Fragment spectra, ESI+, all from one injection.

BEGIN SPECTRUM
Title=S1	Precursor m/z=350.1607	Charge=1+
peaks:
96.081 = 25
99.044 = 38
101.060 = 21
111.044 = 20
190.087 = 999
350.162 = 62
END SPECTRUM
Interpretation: Likely formula C18H23NO6 ([M+H]+, ion C18H24NO6+). Eluted at 4.0 min.
Peak assignments: 350.162 = C18H24NO6+ (precursor) | 190.087 = C11H12NO2+

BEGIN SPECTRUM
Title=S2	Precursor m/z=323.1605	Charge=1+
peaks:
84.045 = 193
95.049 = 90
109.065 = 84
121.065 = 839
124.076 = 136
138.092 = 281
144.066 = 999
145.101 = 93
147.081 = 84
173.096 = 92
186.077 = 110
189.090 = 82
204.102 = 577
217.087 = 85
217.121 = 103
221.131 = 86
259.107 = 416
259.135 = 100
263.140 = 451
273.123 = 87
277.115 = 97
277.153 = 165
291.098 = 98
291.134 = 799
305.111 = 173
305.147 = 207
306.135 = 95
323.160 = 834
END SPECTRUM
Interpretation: Likely formula C16H22N2O5 ([M+H]+, ion C16H23N2O5+). Eluted at 4.1 min.
Chance of each structure for C16H22N2O5 [M+H]+: 0.13 COC(=O)C(CCC(=O)NCCc1ccc(O)cc1)NC(C)=O (in silico) | 0.87 not listed
Peak assignments: 323.160 = C16H23N2O5+ (precursor) | 291.134 = C15H19N2O4+ (loss of CH4O) | 273.123 = C15H17N2O3+ (loss of CH6O2) | 263.140 = C14H19N2O3+ (loss of C2H4O2) | 259.107 = C14H15N2O3+ (loss of C2H8O2) | 217.087 = C13H13O3+ | 204.102 = C12H14NO2+ | 189.090 = C12H13O2+ | 186.077 = C8H12NO4+ | 173.096 = C12H13O+ | 147.081 = C10H11O+ | 145.101 = C11H13+ | 144.066 = C6H10NO3+ | 138.092 = C8H12NO+ | 124.076 = C7H10NO+ | 121.065 = C8H9O+ | 109.065 = C7H9O+ | 95.049 = C6H7O+ | 84.045 = C4H6NO+

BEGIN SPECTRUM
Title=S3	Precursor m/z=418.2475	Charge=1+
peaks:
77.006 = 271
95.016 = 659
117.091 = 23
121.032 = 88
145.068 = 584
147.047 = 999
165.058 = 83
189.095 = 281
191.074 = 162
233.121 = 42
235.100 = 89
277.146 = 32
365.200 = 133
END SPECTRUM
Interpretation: Unassigned. Eluted at 4.1 min.

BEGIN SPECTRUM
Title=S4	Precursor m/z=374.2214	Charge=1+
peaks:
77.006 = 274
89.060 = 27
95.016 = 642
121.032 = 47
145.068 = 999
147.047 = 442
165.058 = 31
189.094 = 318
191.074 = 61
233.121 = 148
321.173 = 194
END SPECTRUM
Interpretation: Not annotated. Eluted at 3.9 min.

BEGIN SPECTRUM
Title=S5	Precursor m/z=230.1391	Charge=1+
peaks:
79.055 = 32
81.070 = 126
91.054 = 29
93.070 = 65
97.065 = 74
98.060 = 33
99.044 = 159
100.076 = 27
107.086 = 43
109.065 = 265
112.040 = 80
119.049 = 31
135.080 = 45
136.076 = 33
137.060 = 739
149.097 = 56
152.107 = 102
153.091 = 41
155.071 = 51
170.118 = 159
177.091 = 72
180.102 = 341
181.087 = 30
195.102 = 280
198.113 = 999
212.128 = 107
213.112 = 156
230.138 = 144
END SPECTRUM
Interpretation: Likely formula C11H19NO4 ([M+H]+, ion C11H20NO4+). Eluted at 4.0 min.
Peak assignments: 230.138 = C11H20NO4+ (precursor) | 213.112 = C11H17O4+ (loss of NH3) | 212.128 = C11H18NO3+ (loss of H2O) | 198.113 = C10H16NO3+ (loss of CH4O) | 195.102 = C11H15O3+ (loss of H2O + NH3) | 180.102 = C10H14NO2+ (loss of CH6O2) | 177.091 = C11H13O2+ (loss of 2 H2O + NH3) | 170.118 = C9H16NO2+ (loss of C2H4O2) | 155.071 = C8H11O3+ (loss of C3H9NO) | 153.091 = C9H13O2+ (loss of C2H7NO2) | 152.107 = C9H14NO+ (loss of C2H6O3) | 149.097 = C10H13O+ (loss of CH7NO3) | 137.060 = C8H9O2+ (loss of C3H11NO2) | 135.080 = C9H11O+ (loss of C2H9NO3) | 112.040 = C5H6NO2+ | 109.065 = C7H9O+ | 107.086 = C8H11+ | 99.044 = C5H7O2+ | 97.065 = C6H9O+ | 93.070 = C7H9+ | 81.070 = C6H9+

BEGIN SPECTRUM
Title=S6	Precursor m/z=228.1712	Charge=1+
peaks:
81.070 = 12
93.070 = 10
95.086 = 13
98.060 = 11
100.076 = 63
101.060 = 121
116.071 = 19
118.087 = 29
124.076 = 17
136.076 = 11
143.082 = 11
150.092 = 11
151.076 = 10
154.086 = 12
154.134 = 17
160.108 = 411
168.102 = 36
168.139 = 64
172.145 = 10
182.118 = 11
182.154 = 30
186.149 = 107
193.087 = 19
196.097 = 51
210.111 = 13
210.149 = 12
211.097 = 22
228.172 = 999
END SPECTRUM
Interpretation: The ion is C11H22N3O2+. Likely class: Fatty Acyls. Eluted at 3.9 min.
Peak assignments: 228.172 = C11H22N3O2+ (precursor) | 186.149 = C10H20NO2+ (loss of CH2N2) | 168.139 = C10H18NO+ (loss of CH4N2O) | 168.102 = C9H14NO2+ (loss of C2H8N2) | 160.108 = C6H14N3O2+ (loss of C5H8) | 154.134 = C8H16N3+ (loss of C3H6O2) | 124.076 = C7H10NO+ | 118.087 = C5H12NO2+ | 116.071 = C5H10NO2+ | 101.060 = C5H9O2+ | 100.076 = C5H10NO+

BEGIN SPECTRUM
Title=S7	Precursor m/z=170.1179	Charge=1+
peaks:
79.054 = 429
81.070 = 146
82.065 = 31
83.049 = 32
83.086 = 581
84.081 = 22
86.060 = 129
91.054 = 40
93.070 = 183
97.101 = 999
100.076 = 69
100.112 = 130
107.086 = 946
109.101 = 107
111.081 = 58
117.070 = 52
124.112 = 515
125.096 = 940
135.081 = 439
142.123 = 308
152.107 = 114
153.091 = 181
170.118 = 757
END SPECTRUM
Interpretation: The ion is C9H16NO2+. Eluted at 4.0 min.
Peak assignments: 170.118 = C9H16NO2+ (precursor) | 153.091 = C9H13O2+ (loss of NH3) | 152.107 = C9H14NO+ (loss of H2O) | 142.123 = C8H16NO+ (loss of CO) | 135.081 = C9H11O+ (loss of H2O + NH3) | 125.096 = C8H13O+ (loss of CH3NO) | 124.112 = C8H14N+ (loss of CH2O2) | 117.070 = C9H9+ (loss of 2 H2O + NH3) | 111.081 = C7H11O+ (loss of C2H5NO) | 109.101 = C8H13+ (loss of CH3NO2) | 107.086 = C8H11+ (loss of CH5NO2) | 100.112 = C6H14N+ (loss of C3H2O2) | 100.076 = C5H10NO+ (loss of C4H6O) | 97.101 = C7H13+ (loss of C2H3NO2) | 93.070 = C7H9+ (loss of C2H7NO2) | 91.054 = C7H7+ (loss of C2H9NO2) | 86.060 = C4H8NO+ (loss of C5H8O) | 83.086 = C6H11+ (loss of C3H5NO2) | 81.070 = C6H9+ (loss of C3H7NO2) | 79.054 = C6H7+ (loss of C3H9NO2)

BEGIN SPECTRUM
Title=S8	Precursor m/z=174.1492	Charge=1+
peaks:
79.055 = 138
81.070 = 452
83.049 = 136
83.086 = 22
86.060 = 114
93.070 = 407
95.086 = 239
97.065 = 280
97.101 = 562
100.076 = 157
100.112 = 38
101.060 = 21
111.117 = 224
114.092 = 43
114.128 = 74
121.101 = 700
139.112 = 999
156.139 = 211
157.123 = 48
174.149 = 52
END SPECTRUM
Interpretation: The ion is C9H20NO2+. Likely class: Fatty Acyls. Eluted at 4.1 min.
Peak assignments: 174.149 = C9H20NO2+ (precursor) | 157.123 = C9H17O2+ (loss of NH3) | 156.139 = C9H18NO+ (loss of H2O) | 139.112 = C9H15O+ (loss of H2O + NH3) | 121.101 = C9H13+ (loss of 2 H2O + NH3) | 114.128 = C7H16N+ (loss of C2H4O2) | 114.092 = C6H12NO+ (loss of C3H8O) | 111.117 = C8H15+ (loss of CH5NO2) | 100.076 = C5H10NO+ (loss of C4H10O) | 97.101 = C7H13+ (loss of C2H7NO2) | 97.065 = C6H9O+ (loss of C3H11NO) | 95.086 = C7H11+ (loss of C2H9NO2) | 93.070 = C7H9+ (loss of C2H11NO2) | 86.060 = C4H8NO+ (loss of C5H12O) | 83.049 = C5H7O+ (loss of C4H13NO) | 81.070 = C6H9+ (loss of C3H11NO2) | 79.055 = C6H7+ (loss of C3H13NO2)

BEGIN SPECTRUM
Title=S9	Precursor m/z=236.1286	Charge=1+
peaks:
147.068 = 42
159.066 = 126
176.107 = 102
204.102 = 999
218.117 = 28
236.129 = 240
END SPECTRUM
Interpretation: The ion is C13H18NO3+. Eluted at 4.0 min.
Peak assignments: 236.129 = C13H18NO3+ (precursor) | 204.102 = C12H14NO2+ (loss of CH4O) | 176.107 = C11H14NO+ (loss of C2H4O2)

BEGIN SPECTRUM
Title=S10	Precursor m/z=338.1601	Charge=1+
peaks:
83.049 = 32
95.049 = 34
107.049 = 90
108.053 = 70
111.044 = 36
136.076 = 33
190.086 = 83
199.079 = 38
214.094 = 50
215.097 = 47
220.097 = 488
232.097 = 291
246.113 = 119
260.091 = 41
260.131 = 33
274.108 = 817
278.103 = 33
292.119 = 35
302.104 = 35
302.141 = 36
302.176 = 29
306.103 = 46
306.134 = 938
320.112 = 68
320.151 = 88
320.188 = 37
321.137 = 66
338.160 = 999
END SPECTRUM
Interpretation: Best ion formula, uncertain: C17H24NO6+. Eluted at 4.1 min.
Peak assignments: 338.160 = C17H24NO6+ (precursor) | 320.151 = C17H22NO5+ (loss of H2O) | 306.134 = C16H20NO5+ (loss of CH4O) | 274.108 = C15H16NO4+ (loss of C2H8O2) | 246.113 = C14H16NO3+ (loss of C3H8O3) | 232.097 = C13H14NO3+ | 220.097 = C12H14NO3+ | 190.086 = C11H12NO2+ | 107.049 = C7H7O+

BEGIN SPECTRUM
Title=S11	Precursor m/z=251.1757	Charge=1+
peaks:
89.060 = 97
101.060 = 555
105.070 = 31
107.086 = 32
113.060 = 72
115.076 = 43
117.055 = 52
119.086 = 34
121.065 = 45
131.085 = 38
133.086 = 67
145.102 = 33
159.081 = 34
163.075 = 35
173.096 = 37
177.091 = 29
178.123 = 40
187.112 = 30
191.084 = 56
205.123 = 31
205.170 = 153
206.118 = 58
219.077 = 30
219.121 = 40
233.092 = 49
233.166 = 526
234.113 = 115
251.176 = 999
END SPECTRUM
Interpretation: Likely formula C14H22N2O2 ([M+H]+, ion C14H23N2O2+). Eluted at 4.0 min.
Peak assignments: 251.176 = C14H23N2O2+ (precursor) | 233.166 = C14H21N2O+ (loss of H2O) | 206.118 = C12H16NO2+ (loss of C2H7N) | 205.170 = C13H21N2+ (loss of CH2O2) | 205.123 = C13H17O2+ (loss of CH6N2) | 187.112 = C13H15O+ (loss of CH8N2O) | 178.123 = C11H16NO+ (loss of C3H7NO) | 177.091 = C11H13O2+ (loss of C3H10N2) | 173.096 = C12H13O+ (loss of C2H10N2O) | 163.075 = C10H11O2+ (loss of C4H12N2) | 159.081 = C11H11O+ (loss of C3H12N2O) | 145.102 = C11H13+ | 131.085 = C10H11+ | 121.065 = C8H9O+ | 119.086 = C9H11+ | 115.076 = C6H11O2+ | 113.060 = C6H9O2+ | 107.086 = C8H11+ | 105.070 = C8H9+ | 101.060 = C5H9O2+

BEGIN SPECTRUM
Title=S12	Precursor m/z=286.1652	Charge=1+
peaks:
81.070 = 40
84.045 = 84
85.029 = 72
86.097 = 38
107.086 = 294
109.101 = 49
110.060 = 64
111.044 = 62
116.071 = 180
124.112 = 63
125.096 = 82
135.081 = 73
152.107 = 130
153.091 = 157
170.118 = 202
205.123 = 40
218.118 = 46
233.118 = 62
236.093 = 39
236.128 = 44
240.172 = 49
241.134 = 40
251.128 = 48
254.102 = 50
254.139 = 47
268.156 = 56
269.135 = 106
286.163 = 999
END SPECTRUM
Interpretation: Unknown. Eluted at 3.9 min.

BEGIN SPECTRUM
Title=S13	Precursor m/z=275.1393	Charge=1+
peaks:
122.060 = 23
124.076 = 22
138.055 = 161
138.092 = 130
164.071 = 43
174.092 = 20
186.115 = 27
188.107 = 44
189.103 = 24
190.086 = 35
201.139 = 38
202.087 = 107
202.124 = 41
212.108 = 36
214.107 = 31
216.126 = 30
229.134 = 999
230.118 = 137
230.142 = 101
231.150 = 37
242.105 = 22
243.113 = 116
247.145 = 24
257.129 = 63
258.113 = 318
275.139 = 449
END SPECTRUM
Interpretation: The ion is C15H19N2O3+. Eluted at 3.9 min.
Peak assignments: 275.139 = C15H19N2O3+ (precursor) | 258.113 = C15H16NO3+ (loss of NH3) | 257.129 = C15H17N2O2+ (loss of H2O) | 243.113 = C14H15N2O2+ (loss of CH4O) | 230.142 = C14H18N2O+• | 230.118 = C14H16NO2+ (loss of CH3NO) | 229.134 = C14H17N2O+ (loss of CH2O2) | 202.087 = C12H12NO2+ (loss of C3H7NO) | 188.107 = C12H14NO+ (loss of C3H5NO2) | 164.071 = C9H10NO2+ | 138.092 = C8H12NO+ | 138.055 = C7H8NO2+

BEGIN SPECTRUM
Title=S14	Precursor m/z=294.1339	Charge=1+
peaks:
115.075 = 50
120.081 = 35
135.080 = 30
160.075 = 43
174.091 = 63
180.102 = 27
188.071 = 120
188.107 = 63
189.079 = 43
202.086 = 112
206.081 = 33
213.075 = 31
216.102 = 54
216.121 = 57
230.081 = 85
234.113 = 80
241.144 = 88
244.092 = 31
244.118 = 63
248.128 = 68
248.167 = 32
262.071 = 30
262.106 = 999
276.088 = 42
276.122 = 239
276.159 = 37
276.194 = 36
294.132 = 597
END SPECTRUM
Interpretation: No annotation. Eluted at 3.9 min.

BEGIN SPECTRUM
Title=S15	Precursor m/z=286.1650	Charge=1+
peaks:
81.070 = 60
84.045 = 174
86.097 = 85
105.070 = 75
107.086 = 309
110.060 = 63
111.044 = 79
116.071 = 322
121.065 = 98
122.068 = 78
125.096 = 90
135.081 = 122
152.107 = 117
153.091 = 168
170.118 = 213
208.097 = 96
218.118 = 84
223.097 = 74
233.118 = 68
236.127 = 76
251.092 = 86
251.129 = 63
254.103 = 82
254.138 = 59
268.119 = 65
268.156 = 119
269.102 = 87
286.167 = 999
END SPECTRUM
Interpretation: The ion is C14H24NO5+. Eluted at 4.0 min.
Peak assignments: 286.167 = C14H24NO5+ (precursor) | 268.156 = C14H22NO4+ (loss of H2O) | 251.129 = C14H19O4+ (loss of H2O + NH3) | 233.118 = C14H17O3+ (loss of 2 H2O + NH3) | 223.097 = C12H15O4+ (loss of C2H9NO) | 218.118 = C13H16NO2+ (loss of CH8O3) | 208.097 = C11H14NO3+ (loss of C3H10O2) | 170.118 = C9H16NO2+ | 153.091 = C9H13O2+ | 152.107 = C9H14NO+ | 135.081 = C9H11O+ | 125.096 = C8H13O+ | 121.065 = C8H9O+ | 116.071 = C5H10NO2+ | 111.044 = C6H7O2+ | 110.060 = C6H8NO+ | 107.086 = C8H11+ | 105.070 = C8H9+ | 86.097 = C5H12N+ | 84.045 = C4H6NO+ | 81.070 = C6H9+

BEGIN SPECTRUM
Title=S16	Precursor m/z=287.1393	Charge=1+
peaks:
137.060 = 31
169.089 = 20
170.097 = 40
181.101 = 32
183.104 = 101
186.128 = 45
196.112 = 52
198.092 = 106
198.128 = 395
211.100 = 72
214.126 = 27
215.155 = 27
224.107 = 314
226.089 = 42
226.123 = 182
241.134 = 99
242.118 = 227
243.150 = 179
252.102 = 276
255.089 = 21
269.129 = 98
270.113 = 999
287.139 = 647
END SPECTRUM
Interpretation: The ion is C16H19N2O3+. Eluted at 4.2 min.
Peak assignments: 287.139 = C16H19N2O3+ (precursor) | 270.113 = C16H16NO3+ (loss of NH3) | 269.129 = C16H17N2O2+ (loss of H2O) | 252.102 = C16H14NO2+ (loss of H2O + NH3) | 243.150 = C15H19N2O+ (loss of CO2) | 242.118 = C15H16NO2+ (loss of CH3NO) | 241.134 = C15H17N2O+ (loss of CH2O2) | 226.123 = C15H16NO+ (loss of CH3NO2) | 224.107 = C15H14NO+ (loss of CH5NO2) | 198.128 = C14H16N+ (loss of C2H3NO3) | 198.092 = C13H12NO+ (loss of C3H7NO2) | 196.112 = C14H14N+ (loss of C2H5NO3) | 186.128 = C13H16N+ | 183.104 = C13H13N+• | 170.097 = C12H12N+

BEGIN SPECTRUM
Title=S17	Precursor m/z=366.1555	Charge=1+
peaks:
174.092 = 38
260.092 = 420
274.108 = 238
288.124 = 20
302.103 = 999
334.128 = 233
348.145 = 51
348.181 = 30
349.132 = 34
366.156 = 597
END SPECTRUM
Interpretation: Likely formula C18H23NO7 ([M+H]+, ion C18H24NO7+). Eluted at 3.9 min.
Peak assignments: 366.156 = C18H24NO7+ (precursor) | 348.145 = C18H22NO6+ (loss of H2O) | 334.128 = C17H20NO6+ (loss of CH4O) | 302.103 = C16H16NO5+ (loss of C2H8O2) | 274.108 = C15H16NO4+ (loss of C3H8O3) | 260.092 = C14H14NO4+

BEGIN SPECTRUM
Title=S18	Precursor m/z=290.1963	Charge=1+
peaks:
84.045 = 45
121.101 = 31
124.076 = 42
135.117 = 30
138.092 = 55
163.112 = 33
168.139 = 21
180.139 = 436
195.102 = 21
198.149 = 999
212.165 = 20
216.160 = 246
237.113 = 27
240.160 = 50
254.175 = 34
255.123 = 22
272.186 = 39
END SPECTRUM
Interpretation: Best ion formula, uncertain: C14H28NO5+. Eluted at 4.1 min.
Peak assignments: 240.160 = C13H22NO3+ (loss of CH6O2) | 216.160 = C11H22NO3+ (loss of C3H6O2) | 198.149 = C11H20NO2+ (loss of C3H8O3) | 180.139 = C11H18NO+ | 138.092 = C8H12NO+ | 124.076 = C7H10NO+ | 84.045 = C4H6NO+

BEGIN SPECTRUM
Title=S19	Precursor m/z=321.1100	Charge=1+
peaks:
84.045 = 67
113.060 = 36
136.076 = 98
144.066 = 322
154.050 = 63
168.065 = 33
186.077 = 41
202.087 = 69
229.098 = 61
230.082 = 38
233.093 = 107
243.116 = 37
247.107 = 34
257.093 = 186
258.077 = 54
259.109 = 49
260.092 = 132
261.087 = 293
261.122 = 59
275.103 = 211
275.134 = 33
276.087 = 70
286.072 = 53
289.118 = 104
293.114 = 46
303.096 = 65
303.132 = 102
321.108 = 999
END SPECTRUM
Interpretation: The ion is C15H17N2O6+. Eluted at 4.1 min.
Peak assignments: 321.108 = C15H17N2O6+ (precursor) | 293.114 = C14H17N2O5+ (loss of CO) | 286.072 = C15H12NO5+ (loss of H2O + NH3) | 276.087 = C14H14NO5+ (loss of CH3NO) | 275.103 = C14H15N2O4+ (loss of CH2O2) | 261.087 = C13H13N2O4+ (loss of C2H4O2) | 260.092 = C14H14NO4+ (loss of CH3NO2) | 259.109 = C14H15N2O3+ (loss of CH2O3) | 258.077 = C14H12NO4+ (loss of CH5NO2) | 257.093 = C14H13N2O3+ (loss of CH2O2 + H2O) | 233.093 = C12H13N2O3+ (loss of C3H4O3) | 230.082 = C13H12NO3+ (loss of C2H5NO3) | 229.098 = C13H13N2O2+ (loss of C2H4O4) | 202.087 = C12H12NO2+ | 186.077 = C8H12NO4+ | 168.065 = C8H10NO3+ | 154.050 = C7H8NO3+ | 144.066 = C6H10NO3+ | 136.076 = C8H10NO+ | 113.060 = C6H9O2+ | 84.045 = C4H6NO+

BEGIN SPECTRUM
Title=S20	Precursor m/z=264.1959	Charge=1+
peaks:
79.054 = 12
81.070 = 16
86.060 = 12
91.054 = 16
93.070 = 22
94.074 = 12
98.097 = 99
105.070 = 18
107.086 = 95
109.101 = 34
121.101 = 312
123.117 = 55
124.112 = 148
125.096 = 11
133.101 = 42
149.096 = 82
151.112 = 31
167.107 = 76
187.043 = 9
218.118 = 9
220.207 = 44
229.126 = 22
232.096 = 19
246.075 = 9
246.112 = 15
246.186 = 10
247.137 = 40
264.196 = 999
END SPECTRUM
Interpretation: The ion is C16H26NO2+. Eluted at 4.1 min.
Peak assignments: 264.196 = C16H26NO2+ (precursor) | 220.207 = C15H26N+ (loss of CO2) | 167.107 = C10H15O2+ (loss of C6H11N) | 151.112 = C10H15O+ | 149.096 = C10H13O+ | 133.101 = C10H13+ | 124.112 = C8H14N+ | 123.117 = C9H15+ | 121.101 = C9H13+ | 109.101 = C8H13+ | 107.086 = C8H11+ | 105.070 = C8H9+ | 98.097 = C6H12N+ | 93.070 = C7H9+ | 91.054 = C7H7+ | 81.070 = C6H9+

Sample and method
Source given for the study: environmental samples
Instrument: Q Exactive
Preparation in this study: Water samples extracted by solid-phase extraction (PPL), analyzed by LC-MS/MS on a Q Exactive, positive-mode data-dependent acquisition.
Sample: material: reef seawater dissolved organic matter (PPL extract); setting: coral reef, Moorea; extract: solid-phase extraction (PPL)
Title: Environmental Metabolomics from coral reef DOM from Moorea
